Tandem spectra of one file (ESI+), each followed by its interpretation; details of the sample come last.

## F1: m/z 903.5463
    [76.0753,23]
    [156.0420,32]
    [230.0789,24]
    [297.2422,930] <C18H33O3+>
    [298.2458,166]
    [434.2668,28]
    [452.2769,1000]
    [453.2804,215]
    [903.5457,117] <precursor>
The ion is C42H85N2O14P2+. Class: Glycerophospholipids. Confidence 0.94. Eluted at 11.4 min.

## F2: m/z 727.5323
    [83.0852,27]
    [84.0804,182] <C5H10N+>
    [85.0851,14]
    [95.0853,19]
    [97.1009,34] <C7H13+>
    [100.0391,35] <C4H6NO2+>
    [102.0910,96] <C5H12NO+>
    [109.1010,22]
    [111.1164,21]
    [119.1176,29]
    [121.1007,26]
    [135.1164,30] <C10H15+>
    [138.0910,21]
    [154.0859,46] <C8H12NO2+>
    [165.1019,78]
    [168.1016,18]
    [183.1122,132] <C9H15N2O2+>
    [191.1792,26]
    [201.1230,725]
    [202.1261,71]
    [209.1895,284] <C14H25O+>
    [210.1929,36]
    [283.1283,44]
    [310.2734,99] <C19H36NO2+>
    [319.2333,213] <C14H31N4O4+>
    [401.2387,68] <C18H33N4O6+>
    [409.3053,212] <C23H41N2O4+>
    [727.5321,1000] <precursor>
Best ion formula, uncertain: C37H71N6O8+. Confidence 0.61. Eluted at 10.9 min.

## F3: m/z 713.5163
    [84.0805,194] <C5H10N+>
    [95.0853,19]
    [97.1009,29]
    [100.0390,42] <C4H6NO2+>
    [102.0911,110] <C5H12NO+>
    [111.1166,19]
    [119.1176,29]
    [121.1011,23]
    [138.0911,24]
    [154.0860,52] <C8H12NO2+>
    [165.1019,83]
    [168.1018,19]
    [177.1637,17]
    [183.1125,122] <C9H15N2O2+>
    [195.1740,233] <C13H23O+>
    [201.1230,1000]
    [202.1261,71]
    [218.1499,28]
    [283.1290,49]
    [296.2580,78] <C18H34NO2+>
    [298.2736,32]
    [319.2336,187] <C14H31N4O4+>
    [395.2901,143] <C22H39N2O4+>
    [397.3053,52] <C22H41N2O4+>
    [401.2395,69] <C18H33N4O6+>
    [614.4487,63] <C31H60N5O7+ (loss of C5H9NO)>
    [713.5167,634] <precursor>
Best ion formula, uncertain: C36H69N6O8+. Confidence 0.58. Eluted at 10.6 min.

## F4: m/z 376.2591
    [70.0648,9] <C4H8N+>
    [84.0806,10] <C5H10N+>
    [102.0913,17] <C5H12NO+>
    [115.0865,14] <C5H11N2O+>
    [116.0895,6]
    [125.0709,29] <C6H9N2O+>
    [191.1181,16] <C11H15N2O+>
    [201.1242,11]
    [209.1285,155] <C11H17N2O2+>
    [210.1312,17]
    [218.1290,79] <C12H16N3O+>
    [275.1758,92] <C16H23N2O2+>
    [292.2023,181] <C16H26N3O2+ (loss of C5H8O)>
    [302.1867,151] <C17H24N3O2+ (loss of C4H10O)>
    [319.2344,11]
    [343.2256,6]
    [356.2998,7]
    [358.2494,7]
    [374.3099,14]
    [376.2599,1000] <precursor>
C21H34N3O3+; most likely C21H33N3O3 as [M+H]+. No structure assigned. Class: Benzene and substituted derivatives. Confidence 0.93. Eluted at 10.6 min.
Chance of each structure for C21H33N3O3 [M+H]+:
CC(C)(C)C(=O)Nc1cc(NC(=O)C(C)(C)C)cc(NC(=O)C(C)(C)C)c1, p=0.50
N-[3,5-bis(2-methylbutanoylamino)phenyl]-2-methylbutanamide, CCC(C)C(=O)Nc1cc(NC(=O)C(C)CC)cc(NC(=O)C(C)CC)c1, p=0.11
other, p=0.39

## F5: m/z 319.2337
    [84.0810,313] <C5H10N+>
    [100.0394,188] <C4H6NO2+>
    [102.0913,746] <C5H12NO+>
    [119.1177,67] <C5H15N2O+>
    [138.0913,46] <C8H12NO+>
    [201.1234,700]
    [319.2345,1000] <precursor>
C14H31N4O4+; most likely C14H30N4O4 as [M+H]+. No structure assigned. Confidence 0.91. Eluted at 11.0 min.
Chance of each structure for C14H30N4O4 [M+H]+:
NCCCCCN(O)C(=O)CCC(=O)NCCCCCNO (in silico), p=0.17
NCCCCCN(O)C(=O)CCC(=O)N(O)CCCCCN (in silico), p=0.04
other, p=0.79

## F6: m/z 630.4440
    [84.0805,138] <C5H10N+>
    [97.1013,15]
    [100.0391,84] <C4H6NO2+>
    [102.0910,219] <C5H12NO+>
    [109.1011,13]
    [112.0391,29]
    [123.1164,15]
    [138.0913,31]
    [140.0707,17]
    [154.0860,78] <C8H12NO2+>
    [165.1021,99]
    [168.1014,28]
    [183.1126,47] <C9H15N2O2+>
    [201.1231,1000]
    [202.1264,105]
    [234.1443,187] <C9H20N3O4+>
    [283.1290,29]
    [298.2740,174] <C18H36NO2+>
    [316.1502,36]
    [397.3055,405] <C22H41N2O4+>
    [401.2395,15]
    [597.4223,70]
    [630.4427,266] <precursor>
C31H60N5O8+; most likely C31H59N5O8 as [M+H]+. No structure assigned. Class: Fatty Acyls. Confidence 0.99. Eluted at 11.5 min.
Chance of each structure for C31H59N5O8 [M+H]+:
CC(C)CCCCCCCCCC(=O)N(O)CCCCCNC(=O)CCC(=O)N(O)CCCCCNC(=O)CCC(=O)NO (in silico), p=0.14
CCCCCCCCCCCCC(=O)N(O)CCCCCNC(=O)CCC(=O)N(O)CCCCCNC(=O)CCC(=O)NO (in silico), p=0.07
other, p=0.79

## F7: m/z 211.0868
    [115.0540,37] <C9H7+ (loss of C4H4N2O)>
    [140.0494,22]
    [167.0604,112] <C11H7N2+ (loss of C2H4O)>
    [169.0759,609] <C11H9N2+ (loss of C2H2O)>
    [185.0708,27] <C11H9N2O+ (loss of C2H2)>
    [193.0757,524] <C13H9N2+ (loss of H2O)>
    [211.0863,1000] <precursor>
C13H10N2O, seen as [M+H]+; assigned to 1-acetyl beta carboline, CC(=O)c1nccc2c1[nH]c1ccccc12. Confidence 0.92. Eluted at 8.7 min.
Chance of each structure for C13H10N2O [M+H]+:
1-acetyl beta carboline, CC(=O)c1nccc2c1[nH]c1ccccc12, p=0.92
other, p=0.08

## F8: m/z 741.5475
    [83.0853,42] <C6H11+>
    [84.0806,225] <C5H10N+>
    [95.0854,32] <C7H11+>
    [97.1011,45] <C7H13+>
    [100.0392,49] <C4H6NO2+>
    [102.0912,125] <C5H12NO+>
    [109.1010,49] <C8H13+>
    [119.1178,42] <C5H15N2O+>
    [121.1010,34] <C9H13+>
    [123.1167,36] <C9H15+>
    [135.1167,44] <C10H15+>
    [149.1324,42] <C11H17+>
    [154.0860,61] <C8H12NO2+>
    [165.1021,107]
    [183.1126,178] <C9H15N2O2+>
    [201.1236,634]
    [202.1264,94]
    [205.1950,49] <C15H25+>
    [223.2056,240] <C15H27O+>
    [224.2091,33]
    [283.1289,57]
    [319.2340,325] <C14H31N4O4+>
    [320.2372,51]
    [324.2899,135] <C20H38NO2+>
    [401.2399,106] <C18H33N4O6+>
    [423.3217,338] <C24H43N2O4+>
    [424.3251,83]
    [741.5508,1000] <precursor>
Formula only (level 4): C38H72N6O8, [M+H]+. Eluted at 11.2 min.

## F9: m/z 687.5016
    [84.0808,130] <C5H10N+>
    [102.0913,104] <C5H12NO+>
    [119.1177,23]
    [165.1026,47]
    [183.1131,65] <C9H15N2O2+>
    [201.1235,1000]
    [270.2439,72] <C16H32NO2+>
    [319.2343,96] <C14H31N4O4+>
    [369.2748,71]
    [687.5009,544] <precursor>
C34H67N6O8+; most likely C34H66N6O8 as [M+H]+. No structure assigned. Confidence 0.98. Eluted at 9.9 min.
Chance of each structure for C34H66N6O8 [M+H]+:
CC(C)CCCCCCCC(=O)N(O)CCCCCNC(=O)CCC(=O)N(O)CCCCCNC(=O)CCC(=O)N(O)CCCCCN (in silico), p=0.14
CCCCCCCCCCC(=O)N(O)CCCCCNC(=O)CCC(=O)N(O)CCCCCNC(=O)CCC(=O)N(O)CCCCCN (in silico), p=0.08
other, p=0.78

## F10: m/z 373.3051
    [70.0648,440] <C4H8N+>
    [83.0854,47] <C6H11+>
    [84.0804,240] <C5H10N+>
    [97.1011,45] <C7H13+>
    [102.0911,445] <C5H12NO+>
    [112.0391,38]
    [113.0709,33]
    [115.0863,1000] <C5H11N2O+>
    [119.1174,53] <C5H15N2O+>
    [133.0971,53] <C5H13N2O2+>
    [138.0914,34]
    [141.0660,35]
    [154.0862,40] <C8H12NO2+>
    [165.1022,44]
    [168.1015,28]
    [201.1232,450]
    [209.1282,149]
    [218.1290,71]
    [219.1334,41] <C9H19N2O4+>
    [260.1783,103]
    [292.2018,166]
    [302.1858,140]
    [305.2166,30]
    [319.2343,376]
    [337.2845,146] <C20H37N2O2+ (loss of 2 H2O)>
    [355.2957,440] <C20H39N2O3+ (loss of H2O)>
    [364.2719,33]
    [373.3061,847] <precursor>
C20H41N2O4+; most likely C20H40N2O4 as [M+H]+. No structure assigned. Class: Carboxylic acids and derivatives. Confidence 0.99. Eluted at 10.6 min.

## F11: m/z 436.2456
    [67.0544,34]
    [81.0697,103] <C6H9+>
    [95.0854,135] <C7H11+>
    [98.9840,66] <H4O4P+>
    [107.0857,34]
    [109.1010,65] <C8H13+>
    [133.1009,29]
    [142.0259,25]
    [155.0102,50] <C3H8O5P+>
    [173.0204,36]
    [216.0635,56] <C5H15NO6P+>
    [264.2321,89] <C17H30NO+>
    [283.2269,128] <C17H31O3+>
    [295.2268,1000] <C18H31O3+>
    [418.2353,182] <C20H37NO6P+ (loss of H2O)>
    [436.2462,348] <precursor>
Level 3: LPE 15:2 | C20H38NO7P | [M+H]+. Eluted at 10.8 min.

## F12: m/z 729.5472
    [84.0804,145] <C5H10N+>
    [97.1011,10]
    [100.0391,34]
    [102.0911,104] <C5H12NO+>
    [112.0389,11]
    [119.1177,23]
    [138.0912,19]
    [154.0860,46] <C8H12NO2+>
    [165.1020,70]
    [168.1019,20]
    [183.1126,88] <C9H15N2O2+>
    [201.1234,1000]
    [202.1262,117]
    [209.1899,48] <C14H25O+>
    [283.1288,35]
    [305.2183,12]
    [310.2747,15]
    [312.2896,65] <C19H38NO2+>
    [319.2337,173] <C14H31N4O4+>
    [324.2896,10]
    [401.2395,110] <C18H33N4O6+>
    [409.3059,28]
    [411.3216,92] <C23H43N2O4+>
    [423.3209,10]
    [727.5335,206]
    [729.5486,586] <precursor>
C37H73N6O8+; most likely C37H72N6O8 as [M+H]+. No structure assigned. Class: Fatty Acyls. Confidence 0.97. Eluted at 11.0 min.

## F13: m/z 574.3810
    [84.0808,145] <C5H10N+>
    [102.0913,275] <C5H12NO+>
    [123.1166,67] <C9H15+>
    [138.0918,27]
    [165.1023,90]
    [183.1132,43] <C9H15N2O2+>
    [201.1232,1000]
    [234.1452,189] <C9H20N3O4+>
    [242.2109,201] <C14H28NO2+>
    [341.2433,386] <C18H33N2O4+>
    [541.3587,73]
    [574.3797,195] <precursor>
C27H52N5O8+; most likely C27H51N5O8 as [M+H]+. No structure assigned. Class: Fatty Acyls. Confidence 0.99. Eluted at 9.1 min.
Chance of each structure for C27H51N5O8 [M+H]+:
CCC(C)CCCCC(=O)N(O)CCCCCNC(=O)CCC(=O)N(O)CCCCCNC(=O)CCC(=O)NO (in silico), p=0.09
CC(C)CCCCCC(=O)N(O)CCCCCNC(=O)CCC(=O)N(O)CCCCCNC(=O)CCC(=O)NO (in silico), p=0.06
other, p=0.85

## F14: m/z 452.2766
    [69.0695,26]
    [76.0754,38]
    [81.0697,35]
    [83.0852,59] <C6H11+>
    [93.0697,22]
    [95.0852,33]
    [97.1009,38]
    [107.0852,23]
    [109.1010,28]
    [111.0802,11]
    [121.1010,38]
    [123.1168,18]
    [135.1166,31]
    [149.1324,21]
    [156.0419,40]
    [230.0786,25]
    [280.2642,11]
    [297.2422,1000] <C18H33O3+>
    [298.2457,176]
    [434.2667,86] <C21H41NO6P+ (loss of H2O)>
    [452.2770,516] <precursor>
The ion is C21H43NO7P+. Class: Glycerophospholipids. Confidence 0.99. Eluted at 11.4 min.

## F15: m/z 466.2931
    [69.0695,33]
    [76.0751,11]
    [81.0695,56] <C6H9+>
    [83.0851,69] <C6H11+>
    [93.0695,34]
    [95.0852,67] <C7H11+>
    [97.1008,54] <C7H13+>
    [107.0853,28]
    [109.1009,27]
    [111.1165,18]
    [121.1010,54] <C9H13+>
    [123.1164,15]
    [135.1164,41] <C10H15+>
    [137.1320,11]
    [149.1324,17]
    [156.0417,46] <C3H11NO4P+>
    [230.0794,11]
    [311.2577,1000] <C19H35O3+>
    [312.2608,180]
    [448.2813,24]
    [466.2920,193] <precursor>
The ion is C22H45NO7P+. Confidence 0.99. Eluted at 11.8 min.

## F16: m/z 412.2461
    [85.1012,33]
    [123.1170,36]
    [155.0104,23]
    [240.2316,120] <C15H30NO+>
    [271.2264,1000] <C16H31O3+>
    [394.2355,156] <C18H37NO6P+ (loss of H2O)>
    [412.2452,239] <precursor>
[M+H]+ of LPE 13:0, C18H38NO7P (rule-based lipid annotation). The spectrum gives chain length, not branching or attachment site. Eluted at 10.7 min.

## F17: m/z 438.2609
    [69.0697,32]
    [81.0695,47] <C6H9+>
    [83.0851,61] <C6H11+>
    [95.0852,44] <C7H11+>
    [97.1011,39]
    [98.9842,37]
    [109.1010,35]
    [111.1167,13]
    [121.1007,52] <C9H13+>
    [123.1168,24]
    [135.1167,40] <C10H15+>
    [149.1321,22]
    [155.0105,26]
    [216.0630,35]
    [266.2476,111] <C17H32NO+>
    [297.2422,1000] <C18H33O3+>
    [298.2457,187]
    [377.2084,49] <C18H34O6P+ (loss of C2H7NO)>
    [420.2504,126] <C20H39NO6P+ (loss of H2O)>
    [438.2611,254] <precursor>
lysophosphatidylethanolamine; LPE 15:1; C20H40NO7P; [M+H]+. Eluted at 11.3 min.

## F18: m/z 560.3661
    [84.0805,135] <C5H10N+>
    [102.0911,275] <C5H12NO+>
    [127.1122,76] <C8H15O+>
    [138.0910,27]
    [154.0862,79] <C8H12NO2+>
    [165.1025,89]
    [183.1131,38]
    [201.1231,1000]
    [228.1958,201] <C13H26NO2+>
    [234.1447,226] <C9H20N3O4+>
    [327.2270,563] <C17H31N2O4+>
    [527.3429,102]
    [560.3636,233] <precursor>
C26H50N5O8+; most likely C26H49N5O8 as [M+H]+. No structure assigned. Confidence 1.00. Eluted at 8.5 min.
Chance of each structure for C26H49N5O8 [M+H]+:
CCCCCCCC(=O)N(O)CCCCCNC(=O)CCC(=O)N(O)CCCCCNC(=O)CCC(=O)NO (in silico), p=0.09
CC(C)CCCCC(=O)N(O)CCCCCNC(=O)CCC(=O)N(O)CCCCCNC(=O)CCC(=O)NO (in silico), p=0.08
other, p=0.83

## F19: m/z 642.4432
    [69.0694,55] <C5H9+>
    [81.0695,50] <C6H9+>
    [84.0804,282] <C5H10N+>
    [95.0853,106] <C7H11+>
    [97.1007,139] <C7H13+>
    [102.0909,192] <C5H12NO+>
    [109.1007,133] <C8H13+>
    [111.1163,67] <C8H15+>
    [116.0342,10]
    [121.1007,108] <C9H13+>
    [123.1159,32]
    [125.1320,24]
    [135.1161,159] <C10H15+>
    [138.0910,34]
    [149.1324,33]
    [154.0859,78] <C8H12NO2+>
    [165.1019,131]
    [183.1128,108] <C9H15N2O2+>
    [191.1788,77] <C14H23+>
    [201.1227,797]
    [209.1893,387] <C14H25O+>
    [234.1443,546] <C9H20N3O4+>
    [283.1292,61] <C13H19N2O5+>
    [310.2735,241] <C19H36NO2+>
    [316.1493,90] <C13H22N3O6+>
    [409.3052,1000] <C23H41N2O4+>
    [609.4202,225]
    [642.4416,711] <precursor>
C32H60N5O8+; most likely C32H59N5O8 as [M+H]+. No structure assigned. Confidence 0.93. Eluted at 11.9 min.
Chance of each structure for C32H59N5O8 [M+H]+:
CC(C)CCCCCCCCC=CC(=O)N(O)CCCCCNC(=O)CCC(=O)N(O)CCCCCNC(=O)CCC(=O)NO (in silico), p=0.08
CCCCCCCCCCCC=CC(=O)N(O)CCCCCNC(=O)CCC(=O)N(O)CCCCCNC(=O)CCC(=O)NO (in silico), p=0.05
other, p=0.87

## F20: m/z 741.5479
    [83.0852,37] <C6H11+>
    [84.0806,215] <C5H10N+>
    [97.1009,37] <C7H13+>
    [100.0390,45] <C4H6NO2+>
    [102.0911,117] <C5H12NO+>
    [109.1010,40] <C8H13+>
    [119.1177,38] <C5H15N2O+>
    [121.1008,29] <C9H13+>
    [123.1165,29] <C9H15+>
    [135.1165,37] <C10H15+>
    [138.0910,26]
    [149.1322,35] <C11H17+>
    [154.0858,54] <C8H12NO2+>
    [165.1020,97]
    [183.1126,161] <C9H15N2O2+>
    [201.1233,714]
    [202.1263,83]
    [205.1949,41] <C15H25+>
    [223.2055,213] <C15H27O+>
    [224.2088,32]
    [283.1289,50]
    [319.2340,296] <C14H31N4O4+>
    [320.2368,41]
    [324.2898,116] <C20H38NO2+>
    [401.2395,105] <C18H33N4O6+>
    [423.3217,269] <C24H43N2O4+>
    [424.3251,67]
    [741.5491,1000] <precursor>
Level 4: C38H72N6O8 | [M+H]+. Eluted at 11.7 min.

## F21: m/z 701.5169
    [84.0806,120] <C5H10N+>
    [102.0912,111] <C5H12NO+>
    [119.1180,19]
    [138.0910,19]
    [154.0867,46] <C8H12NO2+>
    [165.1022,60]
    [183.1128,59] <C9H15N2O2+>
    [201.1234,1000]
    [284.2585,68] <C17H34NO2+>
    [319.2342,104] <C14H31N4O4+>
    [383.2914,62]
    [401.2408,60]
    [701.5170,494] <precursor>
C35H69N6O8+; most likely C35H68N6O8 as [M+H]+. No structure assigned. Class: Fatty Acyls. Confidence 0.98. Eluted at 10.5 min.
Chance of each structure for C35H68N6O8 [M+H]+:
CC(C)CCCCCCCCC(=O)N(O)CCCCCNC(=O)CCC(=O)N(O)CCCCCNC(=O)CCC(=O)N(O)CCCCCN (in silico), p=0.12
CCCCCCCCCCCC(=O)N(O)CCCCCNC(=O)CCC(=O)N(O)CCCCCNC(=O)CCC(=O)N(O)CCCCCN (in silico), p=0.07
other, p=0.81

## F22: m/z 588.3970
    [84.0805,150] <C5H10N+>
    [102.0911,282] <C5H12NO+>
    [138.0915,37]
    [154.0860,78] <C8H12NO2+>
    [165.1030,105]
    [201.1238,1000]
    [234.1452,151] <C9H20N3O4+>
    [256.2272,203] <C15H30NO2+>
    [283.1285,22]
    [355.2594,313] <C19H35N2O4+>
    [588.3972,193] <precursor>
C28H54N5O8+; most likely C28H53N5O8 as [M+H]+. No structure assigned. Class: Fatty Acyls. Confidence 0.97. Eluted at 9.8 min.
Chance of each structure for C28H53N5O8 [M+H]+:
CCCCCCCCCC(=O)N(O)CCCCCNC(=O)CCC(=O)N(O)CCCCCNC(=O)CCC(=O)NO (in silico), p=0.13
CC(=O)N(O)CCCCCNC(=O)CCC(=O)N(O)CCCCCNC(=O)CCC(=O)N(O)CCCCCC(C)C, p=0.05
CC(C)CCCCCCC(=O)N(O)CCCCCNC(=O)CCC(=O)N(O)CCCCCNC(=O)CCC(=O)NO (in silico), p=0.04
other, p=0.78

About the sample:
Source: Tenacibaculum
MS platform: impact II
Preparation in this study: Cultures on agar or in broth extracted with 2:2:1 MeOH:EtOAc:H2O, wet or lyophilized; LC-MS/MS on a Bruker impact II QTOF.
Run details: strain: Cn-5-1; extract: Wet; medium: agar
Project: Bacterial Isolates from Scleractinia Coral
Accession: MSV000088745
